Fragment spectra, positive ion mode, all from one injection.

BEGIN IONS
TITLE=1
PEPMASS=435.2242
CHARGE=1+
120.0810 100 C8H10N+
171.1130 50 C8H15N2O2+
237.1238 44 C12H17N2O3+
435.2247 41 C21H31N4O6+ precursor
217.1340 32 C13H17N2O+
199.1077 25 C9H15N2O3+
334.1768 25 C17H24N3O4+
346.1776 15 C18H24N3O4+ loss of C3H7NO2
245.1288 13 C14H17N2O2+
86.0970 10 C5H12N+
110.0717 8 C5H8N3+
136.0760 7 C8H10NO+
155.0820 7 C7H11N2O2+
153.1031 5 C8H13N2O+
310.8701 5
127.0871 4 C6H11N2O+
417.2197 4
84.0450 3
END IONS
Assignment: Ion C21H31N4O6+, likely [M+H]+ of C21H30N4O6; structure open. (p = 1.00). RT 3.8 min.
Candidates for C21H30N4O6 [M+H]+, with the chance of each: CC(NC(=O)C(Cc1ccccc1)NC(=O)C1CCCN1C(=O)C(N)C(C)O)C(=O)O (in silico) (14%) | none of these (86%)

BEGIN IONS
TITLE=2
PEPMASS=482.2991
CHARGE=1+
286.1765 100 C13H24N3O4+
183.1495 70 C10H19N2O+
211.1442 39 C11H19N2O2+
169.1340 18 C9H17N2O+
197.1287 11 C10H17N2O2+
86.0967 10 C5H12N+
482.2964 8 C23H40N5O6+ precursor
189.1239 8 C8H17N2O3+
295.0583 7
454.3499 4
136.0758 3
310.9044 3
294.1825 3
310.8749 2
110.0720 2
475.9758 2
419.7350 2
END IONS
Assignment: Ion C23H40N5O6+, likely [M+H]+ of C23H39N5O6; structure open. Class: Polypeptides. (p = 1.00). RT 3.8 min.
Candidates for C23H39N5O6 [M+H]+, with the chance of each: CC(C)CC(NC(=O)C1CCCN1C(=O)C(NC(=O)C1CCCN1)C(C)C)C(=O)NCC(=O)O (in silico) (12%) | CCC(C)C(NC(=O)C1CCCN1C(=O)C(NC(=O)C1CCCN1)C(C)C)C(=O)NCC(=O)O (in silico) (7%) | none of these (81%)

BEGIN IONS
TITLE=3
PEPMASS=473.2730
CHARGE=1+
86.0966 100 C5H12N+
143.1181 20 C7H15N2O+
190.0824 20 C6H12N3O4+
173.0559 14 C6H9N2O4+
171.1132 12 C8H15N2O2+
284.1969 10 C14H26N3O3+
228.1345 10 C10H18N3O3+
303.1673 9 C12H23N4O5+
136.0758 8 C8H10NO+
156.0292 8 C6H6NO4+
286.1399 6 C12H20N3O5+
230.0771 5 C8H12N3O5+
343.1626 5 C14H23N4O6+
203.1026 5 C8H15N2O4+
239.1755 4
473.2783 3
285.1555 3
110.0238 2
END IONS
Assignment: Ion C20H37N6O7+, likely [M+H]+ of C20H36N6O7; structure open. (p = 0.96). RT 3.8 min.

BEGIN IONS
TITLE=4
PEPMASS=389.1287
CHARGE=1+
372.1018 100 C18H18N3O4S+ loss of NH3
389.1284 55 C18H21N4O4S+ precursor
231.1132 28 C13H15N2O2+
326.0964 15 C17H16N3O2S+ loss of CH5NO2
354.0912 14 C18H16N3O3S+ loss of H2O + NH3
310.1013 12 C17H16N3OS+ loss of CH5NO3
141.9959 10 C5H4NO2S+
160.0065 8 C5H6NO3S+
229.0974 5
243.1131 4
86.0966 3
170.0601 2
120.0809 2
END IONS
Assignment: The ion is C18H21N4O4S+. (p = 0.95). RT 3.9 min.

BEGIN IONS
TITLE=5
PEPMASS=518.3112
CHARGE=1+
518.3098 100 C25H40N7O5+ precursor
419.2411 24 C20H31N6O4+ loss of C5H9NO
175.1196 14 C6H15N4O2+
86.0967 7 C5H12N+
120.0811 7 C8H10N+
354.2148 7 C16H28N5O4+
257.1616 5 C11H21N4O3+
215.1399 4 C10H19N2O3+
401.2299 4 C20H29N6O3+
383.2192 4 C20H27N6O2+
237.1350 4 C11H17N4O2+
113.0712 4 C5H9N2O+
501.2808 3 C25H37N6O5+ loss of NH3
217.1343 3 C13H17N2O+
115.0868 3 C5H11N2O+
112.0874 3 C5H10N3+
212.1393 3 C10H18N3O2+
185.1292 2 C9H17N2O2+
END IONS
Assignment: Ion C25H40N7O5+, likely [M+H]+ of C25H39N7O5; structure open. (p = 0.99). RT 3.9 min.
Candidates for C25H39N7O5 [M+H]+, with the chance of each: CC(C)C(NC(=O)C(CCCNC(=N)N)NC(=O)C1CCCN1C(=O)C(N)Cc1ccccc1)C(=O)O (in silico) (14%) | none of these (86%)

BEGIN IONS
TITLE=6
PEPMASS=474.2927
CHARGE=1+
86.0966 100 C5H12N+
254.1504 35 C12H20N3O3+
132.1021 31 C6H14NO2+
187.1441 28 C9H19N2O2+
173.0923 28 C7H13N2O3+
215.1395 27 C10H19N2O3+
143.1182 27 C7H15N2O+
343.1979 21 C15H27N4O5+
171.1132 20 C8H15N2O2+
244.1296 18 C10H18N3O4+
159.0767 17 C6H11N2O3+
474.2895 17 C21H40N5O7+ precursor
315.2037 16 C14H27N4O4+
197.1285 16 C10H17N2O2+
142.1227 15 C8H16NO+
145.0972 14 C6H13N2O2+
272.1602 14 C12H22N3O4+
129.0660 14 C5H9N2O2+
END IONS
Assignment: Ion C21H40N5O7+, likely [M+H]+ of C21H39N5O7; structure open. (p = 0.95). RT 3.9 min.

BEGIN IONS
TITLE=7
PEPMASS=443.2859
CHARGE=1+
183.1494 100 C10H19N2O+
136.0759 81 C8H10NO+
211.1443 74 C11H19N2O2+
86.0966 52 C5H12N+
443.2868 45 C21H39N4O6+ precursor
330.2028 36 C15H28N3O5+
120.0808 23 C8H10N+
239.1027 18 C11H15N2O4+
312.1925 16 C15H26N3O4+
233.1497 13 C10H21N2O4+
193.0975 12 C10H13N2O2+
324.2281 11 C17H30N3O3+
215.1395 10 C10H19N2O3+
98.0601 6 C5H8NO+
205.0976 5 C11H13N2O2+
425.2780 5 C21H37N4O5+ loss of H2O
280.1377 4
126.0551 4 C6H8NO2+
END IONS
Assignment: Ion C21H39N4O6+, likely [M+H]+ of C21H38N4O6; structure open. Class: Polypeptides. (p = 0.99). RT 3.9 min.
Candidates for C21H38N4O6 [M+H]+, with the chance of each: CC(C)CC(N)C(=O)N1CCCC1C(=O)NC(CC(C)C)C(=O)NC(C(=O)O)C(C)O (in silico) (4%) | CCC(C)C(N)C(=O)N1CCCC1C(=O)NC(C(=O)NC(C(=O)O)C(C)O)C(C)CC (in silico) (3%) | CCC(C)C(N)C(=O)N1CCCC1C(=O)NC(CC(C)C)C(=O)NC(C(=O)O)C(C)O (in silico) (3%) | none of these (90%)

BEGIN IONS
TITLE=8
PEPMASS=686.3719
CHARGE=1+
686.3720 100 C30H52N7O11+ precursor
284.1247 69
227.1028 51 C10H15N2O4+
199.1082 36 C9H15N2O3+
383.1928 33
355.1992 30 C16H27N4O5+
211.1452 25 C11H19N2O2+
86.0965 23 C5H12N+
468.2817 21
496.2768 16
191.1027 15 C7H15N2O4+
183.1493 14 C10H19N2O+
573.2881 13 C24H41N6O10+
397.2101 13
340.1869 11
129.1023 7 C6H13N2O+
310.8683 7
187.0720 6
END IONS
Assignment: Ion C30H52N7O11+, likely [M+H]+ of C30H51N7O11; structure open. (p = 0.93). RT 3.9 min.

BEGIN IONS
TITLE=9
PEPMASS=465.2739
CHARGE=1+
86.0966 100 C5H12N+
136.0759 69 C8H10NO+
199.1806 60 C11H23N2O+
239.1029 54 C11H15N2O4+
227.1759 24 C12H23N2O2+
110.0714 11 C5H8N3+
209.1398 5 C10H17N4O+
222.0771 5 C11H12NO4+
237.1348 5
249.1600 4
129.1025 3
465.2674 3 C23H37N4O6+ precursor
120.0816 2
277.1556 2
END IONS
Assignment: The ion is C23H37N4O6+. (p = 1.00). RT 3.9 min.

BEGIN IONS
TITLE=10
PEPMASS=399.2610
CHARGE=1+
286.1765 100 C13H24N3O4+
183.1495 96 C10H19N2O+
211.1444 77 C11H19N2O2+
399.2609 72 C19H35N4O5+ precursor
86.0966 54 C5H12N+
169.0973 53 C8H13N2O2+
141.1024 42 C7H13N2O+
189.1235 23 C8H17N2O3+
169.1336 18 C9H17N2O+
268.1661 12 C13H22N3O3+
328.2232 10 C16H30N3O4+ loss of C3H5NO
197.1286 8 C10H17N2O2+
231.1705 8 C11H23N2O3+
98.0603 7 C5H8NO+
324.2290 6 C17H30N3O3+ loss of C2H5NO2
129.1023 4 C6H13N2O+
126.0549 4
136.0757 4
END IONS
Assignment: Ion C19H35N4O5+, likely [M+H]+ of C19H34N4O5; structure open. (p = 1.00). RT 4.0 min.

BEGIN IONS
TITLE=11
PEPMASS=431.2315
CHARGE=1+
86.0966 100 C5H12N+
141.1024 75 C7H13N2O+
169.0974 73 C8H13N2O2+
183.1494 65 C10H19N2O+
431.2320 56 C19H35N4O5S+ precursor
211.1441 37 C11H19N2O2+
104.0530 25 C4H10NS+
300.1924 21 C14H26N3O4+
360.1956 21 C16H30N3O4S+ loss of C3H5NO
282.1823 17 C14H24N3O3+
263.1420 17 C11H23N2O3S+
342.1846 15 C16H28N3O3S+ loss of C3H7NO2
201.1061 9 C9H17N2OS+
203.1392 8 C9H19N2O3+
129.1023 7 C6H13N2O+
150.0587 7 C5H12NO2S+
229.1009 7
87.1000 5
END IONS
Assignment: Ion C19H35N4O5S+, likely [M+H]+ of C19H34N4O5S; structure open. (p = 0.99). RT 4.0 min.
Candidates for C19H34N4O5S [M+H]+, with the chance of each: CSCCC(NC(=O)C(CC(C)C)NC(=O)C1CCCN1C(=O)C(C)N)C(=O)O (in silico) (10%) | CCC(C)C(NC(=O)C1CCCN1C(=O)C(C)N)C(=O)NC(CCSC)C(=O)O (in silico) (3%) | none of these (87%)

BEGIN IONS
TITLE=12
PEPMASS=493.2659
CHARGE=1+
183.1495 100 C10H19N2O+
136.0759 89 C8H10NO+
493.2660 69 C24H37N4O7+ precursor
233.1289 67 C13H17N2O2+
211.1444 60 C11H19N2O2+
283.1290 45 C13H19N2O5+
380.1822 39 C18H26N3O6+
261.1238 34 C14H17N2O3+
86.0966 33 C5H12N+
362.1718 18 C18H24N3O5+
265.1188 17 C13H17N2O4+
374.2080 15 C20H28N3O4+
312.1918 8 C15H26N3O4+
98.0602 8 C5H8NO+
475.2571 7 C24H35N4O6+ loss of H2O
182.0819 6 C9H12NO3+
126.0551 5 C6H8NO2+
215.1391 3
END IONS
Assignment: Ion C24H37N4O7+, likely [M+H]+ of C24H36N4O7; structure open. Class: Polypeptides. (p = 1.00). RT 4.0 min.
Candidates for C24H36N4O7 [M+H]+, with the chance of each: CC(C)CC(N)C(=O)N1CCCC1C(=O)NC(Cc1ccc(O)cc1)C(=O)NC(C(=O)O)C(C)O (in silico) (9%) | CCC(C)C(N)C(=O)N1CCCC1C(=O)NC(Cc1ccc(O)cc1)C(=O)NC(C(=O)O)C(C)O (in silico) (4%) | none of these (87%)

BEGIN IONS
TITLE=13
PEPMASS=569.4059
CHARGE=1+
569.4041 100 C28H53N6O6+ precursor
197.1286 38 C10H17N2O2+
84.0810 36 C5H10N+
169.1337 36 C9H17N2O+
307.2132 26
129.1024 18 C6H13N2O+
290.1864 17 C16H24N3O2+
438.3079 17 C22H40N5O4+
551.3922 16 C28H51N6O5+ loss of H2O
226.1554 15 C11H20N3O2+
86.0966 14 C5H12N+
325.2248 12 C16H29N4O3+
310.2135 10 C16H28N3O3+
441.3069 9 C22H41N4O5+
209.1288 8 C11H17N2O2+
245.1867 8 C12H25N2O3+
185.1655 6 C10H21N2O+
308.1980 5 C16H26N3O3+
END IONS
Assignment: Ion C28H53N6O6+, likely [M+H]+ of C28H52N6O6; structure open. (p = 0.99). RT 4.0 min.

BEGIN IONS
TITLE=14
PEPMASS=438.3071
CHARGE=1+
438.3082 100 C22H40N5O4+ precursor
84.0810 36 C5H10N+
197.1287 35 C10H17N2O2+
307.2133 34 C16H27N4O2+
169.1339 28 C9H17N2O+
226.1554 24 C11H20N3O2+
339.2398 24 C17H31N4O3+ loss of C5H9NO
310.2128 16 C16H28N3O3+
290.1869 15 C16H24N3O2+
86.0967 14 C5H12N+
420.2969 13 C22H38N5O3+ loss of H2O
129.1024 12 C6H13N2O+
325.2241 8 C16H29N4O3+
209.1288 8 C11H17N2O2+
136.0759 6 C8H10NO+
197.1651 5 C11H21N2O+
262.1915 5 C15H24N3O+
308.1961 4 C16H26N3O3+
END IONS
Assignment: The ion is C22H40N5O4+. (p = 0.96). RT 4.0 min.

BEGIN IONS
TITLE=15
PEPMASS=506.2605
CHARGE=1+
120.0809 100 C8H10N+
332.1608 43
157.0974 43 C7H13N2O2+
185.0924 29 C8H13N2O3+
506.2570 24 C22H37N5NaO7+ precursor
219.1497 20 C13H19N2O+
217.1340 17 C13H17N2O+
431.2299 15 C22H31N4O5+ loss of H6NNaO2
247.1444 13 C14H19N2O2+
245.1283 12 C14H17N2O2+
403.2346 10 C21H31N4O4+
171.1128 9 C8H15N2O2+
86.0970 8 C5H12N+
314.1503 6
393.1790 6
346.1764 6
199.1080 5 C9H15N2O3+
191.1183 4 C11H15N2O+
END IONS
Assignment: The ion is C22H37N5NaO7+. Another ion of the same compound would help confirm this. (p = 0.92). RT 4.0 min.

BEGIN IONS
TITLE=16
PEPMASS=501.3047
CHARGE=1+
86.0966 100 C5H12N+
200.1033 32 C8H14N3O3+
242.1502 26 C11H20N3O3+
143.1181 22 C7H15N2O+
201.0871 21 C8H13N2O4+
218.1141 20 C8H16N3O4+
228.1347 11 C10H18N3O3+
131.1181 10 C6H15N2O+
171.1128 9 C8H15N2O2+
331.1979 8 C14H27N4O5+
284.1975 8 C14H26N3O3+
101.0711 7 C4H9N2O+
84.0447 7 C4H6NO+
299.1718 6 C13H23N4O4+
229.1190 5
501.3061 5 C22H41N6O7+ precursor
246.1455 5 C10H20N3O4+
412.2583 4
END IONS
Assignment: Ion C22H41N6O7+, likely [M+H]+ of C22H40N6O7; structure open. (p = 0.96). RT 4.0 min.

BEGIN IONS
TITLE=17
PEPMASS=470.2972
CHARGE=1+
470.2975 100 C22H40N5O6+ precursor
169.0973 68 C8H13N2O2+
169.1338 57 C9H17N2O+
197.1286 48 C10H17N2O2+
240.1346 39 C11H18N3O3+
211.1443 38 C11H19N2O2+
371.2295 37 C17H31N4O5+ loss of C5H9NO
183.1495 35 C10H19N2O+
141.1025 31 C7H13N2O+
86.0967 29 C5H12N+
339.2032 21 C16H27N4O4+
268.1661 18 C13H22N3O3+
136.0760 15 C8H10NO+
357.2145 13 C16H29N4O5+
311.2072 13 C15H27N4O3+
282.1820 11 C14H24N3O3+
203.1393 11 C9H19N2O3+
129.1021 9 C6H13N2O+
END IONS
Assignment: Ion C22H40N5O6+, likely [M+H]+ of C22H39N5O6; structure open. (p = 0.93). RT 4.0 min.

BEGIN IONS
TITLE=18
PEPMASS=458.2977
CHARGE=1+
185.1651 100 C10H21N2O+
86.0966 92 C5H12N+
213.1599 62 C11H21N2O2+
270.1816 62 C13H24N3O3+
118.0864 43 C5H12NO2+
256.1660 37 C12H22N3O3+
341.2190 30 C16H29N4O4+
185.1291 27 C9H17N2O2+
157.1338 26 C8H17N2O+
129.0660 25 C5H9N2O2+
246.1452 21 C10H20N3O4+
101.0711 21 C4H9N2O+
171.1132 21 C8H15N2O2+
313.2238 19 C15H29N4O3+
129.1024 17 C6H13N2O+
458.3012 17 C21H40N5O6+ precursor
242.1502 15 C11H20N3O3+
189.1235 14 C8H17N2O3+
END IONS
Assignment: Ion C21H40N5O6+, likely [M+H]+ of C21H39N5O6; structure open. (p = 0.98). RT 4.0 min.

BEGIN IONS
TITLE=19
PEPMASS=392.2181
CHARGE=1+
279.1343 100 C14H19N2O4+
86.0967 25 C5H12N+
392.2185 22 C20H30N3O5+ precursor
183.1494 21 C10H19N2O+
211.1443 18 C11H19N2O2+
136.0754 6 C8H10NO+
182.0809 5 C9H12NO3+
98.0602 4
120.0808 3
187.1080 3
129.1027 3
110.0712 3
165.0549 2
126.0552 2
149.0237 2
END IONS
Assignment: The ion is C20H30N3O5+. Possibly formed in the source. (p = 1.00). RT 4.0 min.

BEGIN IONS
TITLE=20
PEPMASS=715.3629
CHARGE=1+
212.1033 100 C9H14N3O3+
458.2247 84
325.1869 24
200.1397 23 C9H18N3O2+
129.1025 20 C6H13N2O+
184.1084 19 C8H14N3O2+
167.0812 18 C8H11N2O2+
441.1963 14
559.2760 13
86.0965 13 C5H12N+
280.1655 12 C14H22N3O3+
199.1075 11 C9H15N2O3+
157.0971 10 C7H13N2O2+
582.3244 10
228.1343 9 C10H18N3O3+
87.0554 7 C3H7N2O+
715.3621 6 C30H51N8O12+ precursor
247.1300 5
END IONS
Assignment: Ion C30H51N8O12+, likely [M+H]+ of C30H50N8O12; structure open. Class: Peptidomimetics. (p = 0.99). RT 4.0 min.

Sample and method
Sample origin: Escherichia coli
MS platform: Q Exactive
Study design: Benchmarking of a chelomics approach (post-column metal infusion to detect metal-binding compounds) against native metabolomics. Tested on E. coli Nissle culture extracts with domoic acid and on purified siderophore and domoic acid standards.
Sample metadata: treatment: domoic acid; strain: Nissle; method: chelomics with zinc; material: culture extract
Study: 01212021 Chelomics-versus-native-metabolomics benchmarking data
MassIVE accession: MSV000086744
